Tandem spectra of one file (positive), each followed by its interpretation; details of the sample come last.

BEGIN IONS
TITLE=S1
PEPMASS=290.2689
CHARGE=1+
56.966 4
57.071 17 C4H9+
58.066 5 C3H8N+
70.066 52 C4H8N+
71.086 4 C5H11+
81.070 5 C6H9+
84.081 4 C5H10N+
88.076 69 C4H10NO+
91.055 8 C7H7+
102.092 40 C5H12NO+
105.070 4 C8H9+
120.081 5
132.081 6
178.078 4
228.232 100 C14H30NO+ loss of C2H6O2
229.236 6
272.259 5 C16H34NO2+ loss of H2O
290.269 16 C16H36NO3+ (precursor)
END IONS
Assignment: Ion formula C16H36NO3+; adduct and structure open. Likely class: Organonitrogen compounds. Observed at 358 s. Energy setting: 55.

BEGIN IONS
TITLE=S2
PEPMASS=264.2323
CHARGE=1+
119.086 4
121.102 3
133.101 4
147.117 1
161.096 3
161.133 4
175.148 2
187.112 2
188.120 2
203.143 44
204.147 2
206.247 2
219.174 100 C15H23O+ loss of C2H7N
220.178 7
END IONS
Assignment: Ion formula C17H30NO+; adduct and structure open. Likely class: Benzene and substituted derivatives. Observed at 358 s. Energy setting: 55.

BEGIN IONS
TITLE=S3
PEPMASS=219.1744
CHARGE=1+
81.071 6 C6H9+
91.055 34 C7H7+
93.071 5 C7H9+
97.008 7
105.070 13 C8H9+
107.086 5 C8H11+
119.086 16 C9H11+
121.102 20 C9H13+ loss of C6H10O
133.101 19 C10H13+ loss of C5H10O
147.117 6 C11H15+ loss of C4H8O
161.096 7 C11H13O+ loss of C4H10
161.133 14 C12H17+ loss of C3H6O
175.148 7 C13H19+ loss of C2H4O
187.112 7
203.143 100 C14H19O+ loss of CH4
204.147 6
215.050 6
219.175 87 C15H23O+ (precursor)
END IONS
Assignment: Ion formula C15H23O+; adduct and structure open. Likely class: Benzene and substituted derivatives. Observed at 358 s. Energy setting: 55.

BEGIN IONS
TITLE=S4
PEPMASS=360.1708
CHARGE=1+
70.066 1
81.071 1
91.055 2
120.081 2
129.018 2
130.065 2
154.065 25 C11H8N+
178.078 5
179.086 8 C14H11+
181.076 100 C12H9N2+
182.079 5
304.872 1
END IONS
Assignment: Tentative composition C22H22N3O2+. Observed at 358 s. Energy setting: 55.

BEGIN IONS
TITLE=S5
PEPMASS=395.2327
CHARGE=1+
69.071 1
70.066 2
84.082 3
86.097 9 C5H12N+
91.055 1
98.097 3
130.065 1
150.128 1
156.139 1
164.144 1
166.159 1
171.993 1
178.078 39 C14H10+•
179.086 100 C14H11+
180.089 8
204.987 2
304.870 2
END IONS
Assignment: Ion formula C24H31N2O3+; adduct and structure open. Likely class: Fluorenes. Observed at 361 s. Energy setting: 55.

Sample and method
Source: Bacteroides thetaiotaomicron
Mass spectrometer: Thermo Q-Exactive HF
Study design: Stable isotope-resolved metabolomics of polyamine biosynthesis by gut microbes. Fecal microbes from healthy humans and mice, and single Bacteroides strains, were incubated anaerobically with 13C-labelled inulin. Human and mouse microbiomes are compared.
Method: Fmoc-derivatization-LC-HRMS
Strain: ATCC 29148
Treatment: 13C-labelled inulin tracer
Time: 24 h
Material: microbial cells
Title: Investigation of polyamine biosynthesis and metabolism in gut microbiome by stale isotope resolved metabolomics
